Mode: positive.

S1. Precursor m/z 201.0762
(69.0344,9.0) "C4H5O+"; (71.0501,3.4); (73.0293,8.8) "C3H5O2+"; (73.0657,96.2) "C4H9O+"; (74.0690,4.0); (81.0343,4.2) "C5H5O+"; (83.0499,19.9) "C5H7O+"; (85.0291,3.5); (85.0655,3.0); (86.0971,3.0); (87.0447,8.8) "C4H7O2+"; (93.0706,4.1) "C7H9+"; (97.0290,4.9) "C5H5O2+"; (99.0447,5.8) "C5H7O2+"; (101.0240,99.2) "C4H5O3+"; (101.0603,83.8) "C5H9O2+"; (102.0271,4.6); (102.0635,4.8); (109.0288,34.7) "C6H5O2+"; (110.0322,4.1); (111.0444,43.3) "C6H7O2+"; (111.0808,4.2) "C7H11O+"; (112.0476,3.2); (113.0601,5.0) "C6H9O2+"; (127.0393,4.6) "C6H7O3+"; (129.0550,100.0) "C6H9O3+"; (130.0584,6.1); (139.0756,78.6) "C8H11O2+"; (140.0788,13.1); (141.0910,15.7); (155.0702,97.8) "C8H11O3+"; (156.0738,9.6); (181.0859,12.5); (183.0653,6.4) "C9H11O4+"; (199.0958,3.8); (201.0757,10.7) "precursor"
-> Ion formula probably C9H13O5+. Estimated probability 0.82. It comes off at 2.8 min.

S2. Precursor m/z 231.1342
(57.0346,8.7) "C3H5O+"; (70.0662,8.9) "C4H8N+"; (72.0453,9.1) "C3H6NO+"; (72.0818,36.8) "C4H10N+"; (73.0658,25.2) "C4H9O+"; (79.0221,9.4); (86.0972,100.0) "C5H12N+"; (87.0449,35.3) "C4H7O2+"; (87.1005,8.8); (90.9485,8.8); (98.9760,26.3); (100.0401,12.1) "C4H6NO2+"; (100.0764,11.1) "C5H10NO+"; (101.0239,8.5) "C4H5O3+"; (101.0604,24.2) "C5H9O2+"; (111.0446,13.3) "C6H7O2+"; (112.0761,23.8) "C6H10NO+"; (113.0604,8.6) "C6H9O2+"; (114.0556,9.7) "C5H8NO2+"; (115.0394,34.3) "C5H7O3+"; (116.9863,36.5); (117.0551,19.9) "C5H9O3+"; (118.9429,13.3); (129.0551,22.4) "C6H9O3+"; (132.1023,32.4) "C6H14NO2+"; (134.9969,23.7); (136.9535,17.6); (146.9462,9.1); (150.9692,10.4); (158.0813,9.6) "C7H12NO3+"; (158.0965,24.5); (177.9563,16.4); (188.0705,10.2); (195.9669,9.3); (214.0863,9.0); (229.1442,18.0)
-> Likely formula C10H18N2O4 ([M+H]+, ion C10H19N2O4+). Class: Carboxylic acids and derivatives. Estimated probability 0.90. It comes off at 2.8 min.

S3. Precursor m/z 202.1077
(57.0345,2.4); (69.0345,2.9); (69.0709,4.4) "C5H9+"; (71.0501,2.2); (73.0294,6.9) "C3H5O2+"; (73.0658,71.6) "C4H9O+"; (74.0691,3.9); (83.0499,9.1) "C5H7O+"; (85.0292,4.1) "C4H5O2+"; (85.0656,4.9) "C5H9O+"; (87.0448,3.5) "C4H7O2+"; (98.0244,2.7); (100.0400,3.0) "C4H6NO2+"; (101.0240,75.6) "C4H5O3+"; (101.0604,70.7) "C5H9O2+"; (102.0273,4.0); (102.0636,4.8); (103.0396,2.5); (111.0445,21.6) "C6H7O2+"; (113.0601,8.6) "C6H9O2+"; (116.0346,4.6) "C4H6NO3+"; (124.0761,3.3) "C7H10NO+"; (129.0551,59.6) "C6H9O3+"; (130.0587,4.8); (139.0186,2.1); (140.0790,2.7); (141.0912,4.8) "C8H13O2+"; (142.0863,4.7) "C7H12NO2+"; (142.1228,3.2); (155.0703,62.4) "C8H11O3+"; (156.0739,7.6); (180.9843,2.8); (183.0654,5.3); (184.0970,10.2) "C9H14NO3+"; (185.0811,2.1); (202.1074,100.0) "precursor"
-> Precursor ion composition C9H16NO4+; no structure assigned. It comes off at 2.9 min.

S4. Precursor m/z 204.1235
(60.0455,11.9) "C2H6NO+"; (69.0346,10.1) "C4H5O+"; (69.0709,7.7) "C5H9+"; (73.0658,36.5) "C4H9O+"; (81.0708,7.4) "C6H9+"; (84.9605,11.9); (85.0292,22.9) "C4H5O2+"; (85.0656,7.6) "C5H9O+"; (87.0449,26.3) "C4H7O2+"; (97.0292,10.3) "C5H5O2+"; (98.0972,47.5) "C6H12N+"; (101.0240,14.3) "C4H5O3+"; (101.0604,8.0) "C5H9O2+"; (103.0396,7.3) "C4H7O3+"; (111.0445,5.4) "C6H7O2+"; (113.0602,10.6) "C6H9O2+"; (115.0394,52.6) "C5H7O3+"; (116.1074,92.1) "C6H14NO+"; (117.1108,6.6); (120.0811,22.2) "C8H10N+"; (127.0396,5.9) "C6H7O3+"; (129.0551,14.2) "C6H9O3+"; (140.1074,10.5) "C8H14NO+"; (144.1022,41.5) "C7H14NO2+"; (158.1177,23.9) "C8H16NO2+"; (161.0709,13.6); (162.1125,100.0) "C7H16NO3+"; (162.9739,7.2); (163.1161,7.6); (168.1018,7.0) "C9H14NO2+"; (177.1028,5.4); (180.9844,9.5); (186.1128,10.0) "C9H16NO3+"; (187.0974,6.0) "C9H15O4+"; (202.1069,6.0); (202.2167,6.8)
-> The ion is C9H18NO4+. Class: Carboxylic acids and derivatives. Estimated probability 1.00. It comes off at 3.0 min.

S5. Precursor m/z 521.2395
(86.0608,10.1) "C4H8NO+"; (120.0811,12.7) "C8H10N+"; (233.1284,3.4); (261.1234,100.0) "C14H17N2O3+"; (262.1266,16.2); (333.0531,2.9); (336.0516,3.1)
-> The ion is C28H33N4O6+. Class: Carboxylic acids and derivatives. Estimated probability 1.00. It comes off at 3.1 min.

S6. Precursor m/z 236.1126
(55.0554,10.2) "C4H7+"; (57.0709,6.6) "C4H9+"; (73.0658,31.1) "C4H9O+"; (79.0221,5.2); (81.0708,4.8) "C6H9+"; (83.0500,17.4) "C5H7O+"; (83.0862,5.6) "C6H11+"; (85.0656,5.3) "C5H9O+"; (97.0654,5.2) "C6H9O+"; (101.0239,6.5) "C4H5O3+"; (101.0604,100.0) "C5H9O2+"; (102.0635,5.7); (105.0383,8.7); (107.0498,10.0) "C7H7O+"; (109.0290,4.7) "C6H5O2+"; (111.0444,4.2) "C6H7O2+"; (113.0601,25.8) "C6H9O2+"; (121.0288,8.0) "C7H5O2+"; (125.0604,5.8) "C7H9O2+"; (129.0551,12.4) "C6H9O3+"; (143.0706,26.8) "C7H11O3+"; (151.9593,4.7); (152.9890,4.1); (155.0703,7.4) "C8H11O3+"; (158.0600,4.2); (158.9765,4.1); (173.0806,5.9) "C8H13O4+"; (174.9913,6.1); (181.1225,10.4); (183.0654,5.6) "C9H11O4+"; (193.0026,7.0); (193.0456,4.3); (195.9487,5.0); (201.0763,18.7) "C9H13O5+"; (201.1131,5.2); (213.0239,6.1)
-> Likely formula C9H14O6 ([M+NH4]+, ion C9H18NO6+). Estimated probability 0.99. It comes off at 3.1 min.

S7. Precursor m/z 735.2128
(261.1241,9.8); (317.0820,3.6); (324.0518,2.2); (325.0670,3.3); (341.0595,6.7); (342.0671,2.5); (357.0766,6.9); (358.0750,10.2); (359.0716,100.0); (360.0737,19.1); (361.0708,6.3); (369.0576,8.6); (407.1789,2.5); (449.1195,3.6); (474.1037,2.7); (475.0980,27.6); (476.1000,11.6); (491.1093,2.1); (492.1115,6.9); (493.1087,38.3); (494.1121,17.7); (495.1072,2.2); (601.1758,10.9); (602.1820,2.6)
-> No confident match or formula. It comes off at 3.1 min.

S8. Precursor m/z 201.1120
(67.0552,2.4); (69.0344,3.2); (71.0501,2.1); (73.0294,4.4) "C3H5O2+"; (73.0657,61.7) "C4H9O+"; (74.0690,2.4); (81.0343,2.2); (83.0499,20.2) "C5H7O+"; (85.0291,13.5) "C4H5O2+"; (85.0655,2.7); (86.0608,12.8); (86.0972,2.2); (87.0448,4.4) "C4H7O2+"; (99.0447,2.3); (101.0240,37.3) "C4H5O3+"; (101.0604,60.6) "C5H9O2+"; (102.0636,4.2); (103.0395,3.1); (109.0289,5.3) "C6H5O2+"; (111.0445,52.0) "C6H7O2+"; (112.0476,3.9); (113.0601,4.1) "C6H9O2+"; (129.0551,100.0) "C6H9O3+"; (130.0499,2.3); (130.0585,6.9); (131.0342,3.9); (139.0756,12.1) "C8H11O2+"; (140.0789,2.8); (141.0912,53.0) "C8H13O2+"; (142.0947,4.8); (155.0703,6.0) "C8H11O3+"; (157.0863,2.8); (161.0709,9.7); (183.1021,2.7); (199.1091,4.1); (201.1124,48.3)
-> The ion is C10H17O4+. Estimated probability 0.97. It comes off at 3.1 min.

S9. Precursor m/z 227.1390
(61.0118,1.2); (68.0504,1.8); (86.0608,13.5) "C4H8NO+"; (86.0972,44.9) "C5H12N+"; (87.1005,2.3); (114.0554,5.5) "C5H8NO2+"; (114.0918,1.1); (136.1125,1.0); (137.0602,1.4); (153.1388,3.7) "C9H17N2+"; (154.0863,1.8); (181.1338,5.3) "C10H17N2O+"; (183.1132,3.2) "C9H15N2O2+"; (198.0517,1.7); (199.1445,5.9) "C10H19N2O2+"; (204.9652,2.2); (209.1295,1.0); (227.1390,100.0) "precursor"
-> The ion is C11H19N2O3+. Class: Carboxylic acids and derivatives. Estimated probability 1.00. It comes off at 3.1 min.

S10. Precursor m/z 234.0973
(67.0552,3.9); (73.0658,4.5) "C4H9O+"; (79.0220,2.1); (83.0500,2.7); (87.0448,2.4); (101.0604,9.4) "C5H9O2+"; (107.0498,2.0); (111.0445,21.4) "C6H7O2+"; (113.0601,2.9); (121.0652,5.4); (129.0551,100.0) "C6H9O3+"; (130.0584,7.3); (143.0706,2.7); (171.0653,25.8) "C8H11O4+"; (172.0684,2.3); (189.0760,8.4) "C8H13O5+"; (201.0760,2.5); (217.0706,4.2) "C9H13O6+"
-> Likely formula C9H12O6 ([M+NH4]+, ion C9H16NO6+). Estimated probability 0.91. It comes off at 3.1 min.

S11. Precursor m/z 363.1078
(73.0659,20.9) "C4H9O+"; (81.0341,6.5) "C5H5O+"; (86.0972,7.2); (101.0604,19.2) "C5H9O2+"; (111.0443,8.0) "C6H7O2+"; (115.0758,12.4) "C6H11O2+"; (121.0653,23.7); (121.1013,7.6) "C9H13+"; (127.0392,7.7) "C6H7O3+"; (132.0659,11.9); (135.0448,26.5) "C8H7O2+"; (143.0703,8.7) "C7H11O3+"; (175.0394,14.7) "C10H7O3+"; (181.0858,9.3) "C10H13O3+"; (193.0502,58.3) "C10H9O4+"; (217.0510,13.9) "C12H9O4+"; (218.9800,23.1); (219.0287,9.9) "C11H7O5+"; (220.9938,8.6); (257.0796,6.6); (259.0606,46.5) "C14H11O5+"; (260.0628,7.8); (269.0446,18.7) "C15H9O5+"; (271.1682,8.8); (277.0709,28.6) "C14H13O6+"; (285.0759,44.4) "C16H13O5+"; (286.0787,7.9); (287.0547,31.0) "C15H11O6+"; (299.1628,8.1); (303.0866,16.5) "C16H15O6+"; (305.0655,35.8) "C15H13O7+"; (327.0867,57.3) "C18H15O6+"; (328.0901,10.4); (345.0969,92.6) "C18H17O7+"; (346.0995,16.8); (363.1064,100.0) "precursor"
-> The ion is C18H19O8+. Estimated probability 0.98. It comes off at 3.3 min.

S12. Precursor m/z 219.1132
(59.0502,6.0) "C3H7O+"; (73.0658,15.7) "C4H9O+"; (85.0656,6.8) "C5H9O+"; (86.0972,25.3); (87.0449,11.8) "C4H7O2+"; (87.0813,11.2) "C5H11O+"; (99.0448,5.6) "C5H7O2+"; (101.0605,13.7) "C5H9O2+"; (113.0602,16.4) "C6H9O2+"; (115.0394,6.0); (117.0550,5.7); (120.0812,16.9) "C8H10N+"; (121.0288,16.5) "C7H5O2+"; (129.0551,8.3); (132.1023,13.9); (134.9566,13.1); (150.9512,11.3); (152.9668,8.3); (159.0067,5.7); (159.0918,94.8) "C10H11N2+"; (160.0758,100.0) "C10H10NO+"; (161.0793,11.6); (171.0656,5.9); (172.0970,7.2); (172.1332,8.6); (177.1025,76.4) "C10H13N2O+"; (178.1062,8.8); (178.9463,10.6); (179.0348,5.9); (193.0498,6.5); (196.9569,10.1); (201.1023,25.8) "C12H13N2O+"; (203.1434,5.9); (205.1590,42.4); (217.1072,5.0); (219.1134,28.7)
-> Likely formula C12H14N2O2 ([M+H]+, ion C12H15N2O2+). Estimated probability 0.92. It comes off at 3.4 min.

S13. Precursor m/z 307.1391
(73.0658,15.8) "C4H9O+"; (83.0500,2.4); (101.0241,4.0); (101.0605,100.0) "C5H9O2+"; (102.0636,5.3); (113.0601,2.0); (120.0811,2.6); (121.0652,2.4); (143.0706,4.6) "C7H11O3+"; (173.1174,2.1); (183.0655,2.9); (201.0761,10.0) "C9H13O5+"; (221.0788,2.4); (261.0980,8.2) "C11H17O7+"; (273.1331,22.3); (274.1366,2.8); (289.1286,5.0) "C13H21O7+"
-> Ion formula probably C13H23O8+. Estimated probability 0.60. It comes off at 3.4 min.

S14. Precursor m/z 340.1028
(55.0554,10.2) "C4H7+"; (69.0709,19.6) "C5H9+"; (70.0661,23.7) "C4H8N+"; (72.0818,26.0) "C4H10N+"; (73.0658,35.1) "C4H9O+"; (79.0221,8.2); (86.0972,30.3) "C5H12N+"; (101.0605,34.0) "C5H9O2+"; (107.0497,18.2) "C7H7O+"; (115.0757,30.1) "C6H11O2+"; (116.0711,95.5) "C5H10NO2+"; (117.0550,34.4) "C5H9O3+"; (117.0744,6.5); (118.0867,32.3) "C5H12NO2+"; (120.0812,100.0) "C8H10N+"; (121.0846,9.8); (129.0184,15.7) "C5H5O4+"; (129.0665,6.4); (143.0707,14.9) "C7H11O3+"; (157.0129,10.2) "C6H5O5+"; (164.1072,43.3) "C10H14NO+"; (166.0864,35.0) "C9H12NO2+"; (197.1288,55.1); (203.0221,13.9); (209.0928,6.1); (210.1131,7.6) "C11H16NO3+"; (221.0332,10.1) "C10H7NO5+•"; (230.0816,41.5) "C13H12NO3+"; (258.0764,23.8) "C14H12NO4+"; (261.1234,7.2); (263.0262,9.2); (269.0626,6.5); (276.0874,12.8) "C14H14NO5+"; (293.1500,19.3); (319.0507,7.8); (338.1288,9.2)
-> Likely formula C15H17NO8 ([M+H]+, ion C15H18NO8+). Class: Carboxylic acids and derivatives. Estimated probability 1.00. It comes off at 3.5 min.
Chance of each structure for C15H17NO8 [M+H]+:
  O=C(O)CC(O)(CC(=O)NC(Cc1ccccc1)C(=O)O)C(=O)O (0.12)
  O=C(O)CC(O)(CC(=O)O)C(=O)NC(Cc1ccccc1)C(=O)O (0.06)
  none of these (0.82)

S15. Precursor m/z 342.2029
(70.0662,8.8) "C4H8N+"; (72.0818,91.3) "C4H10N+"; (73.0658,5.7) "C4H9O+"; (73.0851,3.0); (84.0452,10.1) "C4H6NO+"; (86.0973,40.0) "C5H12N+"; (89.0606,3.2); (101.0603,5.9) "C5H9O2+"; (102.0558,5.5) "C4H8NO2+"; (115.0757,5.4) "C6H11O2+"; (116.0711,16.9) "C5H10NO2+"; (118.0867,100.0) "C5H12NO2+"; (119.0902,5.3); (120.0815,4.2) "C8H10N+"; (121.0654,3.6); (129.0664,18.7) "C5H9N2O2+"; (141.1027,3.4); (143.0707,3.8); (162.0220,11.2); (169.0976,4.0); (181.0856,3.8); (181.1342,5.9) "C10H17N2O+"; (187.0058,4.7); (187.1085,7.2) "C8H15N2O3+"; (197.0933,4.6) "C9H13N2O3+"; (197.1289,97.3) "C10H17N2O2+"; (198.1326,11.1); (203.0226,7.1); (205.0163,5.4); (209.0788,3.7); (214.0823,4.8) "C8H12N3O4+"; (221.0330,6.6); (225.1234,3.1); (269.0629,3.4); (297.1448,3.1); (319.1247,3.0)
-> The ion is C16H28N3O5+. Estimated probability 0.97. It comes off at 3.5 min.

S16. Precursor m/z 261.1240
(68.0505,2.5); (70.0661,2.2); (73.0658,7.1) "C4H9O+"; (86.0608,33.2) "C4H8NO+"; (101.0605,2.7); (109.0654,3.2); (113.0600,2.0); (114.0554,13.1) "C5H8NO2+"; (120.0812,100.0) "C8H10N+"; (121.0846,8.0); (128.1074,2.2); (131.0495,2.1); (170.0687,4.2); (171.0651,2.8); (189.0760,4.3); (202.1079,2.8); (215.1187,4.6) "C13H15N2O+"; (220.0974,2.8); (233.1284,8.7) "C13H17N2O2+"; (243.1236,2.4); (261.1234,84.0) "precursor"
-> The ion is C14H17N2O3+. Class: Carboxylic acids and derivatives. Estimated probability 1.00. It comes off at 3.5 min.

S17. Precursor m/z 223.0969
(57.0346,25.4) "C3H5O+"; (60.0455,30.0); (62.0196,84.6); (73.0658,23.0) "C4H9O+"; (75.0450,41.6) "C3H7O2+"; (103.0398,12.0) "C4H7O3+"; (103.0548,21.7) "C8H7+"; (109.0289,14.9) "C6H5O2+"; (114.0918,11.5); (115.0758,11.2) "C6H11O2+"; (121.0289,25.2) "C7H5O2+"; (121.0652,100.0); (123.0445,52.3) "C7H7O2+"; (125.0602,16.1) "C7H9O2+"; (131.0493,16.2) "C9H7O+"; (136.0760,14.6); (137.0601,14.5) "C8H9O2+"; (137.9547,13.8); (151.0395,16.4) "C8H7O3+"; (151.0755,12.8) "C9H11O2+"; (153.0549,19.9) "C8H9O3+"; (155.9645,12.3); (155.9749,29.8); (156.9826,22.2); (163.0751,12.3) "C10H11O2+"; (165.0910,17.4) "C10H13O2+"; (177.0404,23.1); (177.0553,11.4) "C10H9O3+"; (177.9565,26.4); (181.0861,42.6) "C10H13O3+"; (182.0812,16.3); (189.0914,12.1); (199.9548,11.7); (200.9724,34.4); (205.0508,11.4); (223.0947,40.9) "precursor"
-> The ion is C12H15O4+. Estimated probability 0.94. It comes off at 3.6 min.

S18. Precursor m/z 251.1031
(60.0455,7.3) "C2H6NO+"; (70.0298,10.8) "C3H4NO+"; (71.0501,8.0) "C4H7O+"; (73.0658,36.7) "C4H9O+"; (86.0972,14.5); (88.0401,32.8) "C3H6NO2+"; (94.0659,32.4) "C6H8N+"; (101.0604,9.0) "C5H9O2+"; (105.0375,16.3); (105.0705,10.7) "C8H9+"; (113.0602,5.6) "C6H9O2+"; (115.0758,15.1) "C6H11O2+"; (120.0448,8.5) "C7H6NO+"; (121.0288,17.3) "C7H5O2+"; (121.0652,6.7); (130.0502,19.1) "C5H8NO3+"; (131.0706,7.3) "C6H11O3+"; (136.0760,100.0) "C8H10NO+"; (145.0497,48.9) "C6H9O4+"; (146.0603,60.4) "C9H8NO+"; (147.0637,6.2); (150.0550,6.9) "C8H8NO2+"; (151.0391,37.1) "C8H7O3+"; (158.0449,25.2) "C6H8NO4+"; (165.0547,44.9) "C9H9O3+"; (174.0552,37.1) "C10H8NO2+"; (179.0341,36.9) "C9H7O4+"; (182.0815,59.6) "C9H12NO3+"; (192.0658,27.6) "C10H10NO3+"; (198.0552,12.4) "C12H8NO2+"; (206.1176,7.1); (209.0930,5.8) "C10H13N2O3+"; (211.1443,41.7); (216.0657,19.3) "C12H10NO3+"; (217.1073,18.7); (234.0759,12.3) "C12H12NO4+"
-> Likely formula C12H14N2O4 ([M+H]+, ion C12H15N2O4+). Estimated probability 0.98. It comes off at 3.7 min.

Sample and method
Organism or sample type: Fusarium fujikuroi
Instrument: Q Exactive
Sample metadata: treatment: conditioned medium of R. solanacearum GMI1000 (ralsolamycin producer); material: culture extract; medium: low-nitrogen ICI medium (6 mM NH4NO3)
Project: Fusarium
Keywords: Co-Culture 10% ICI 100% ICI
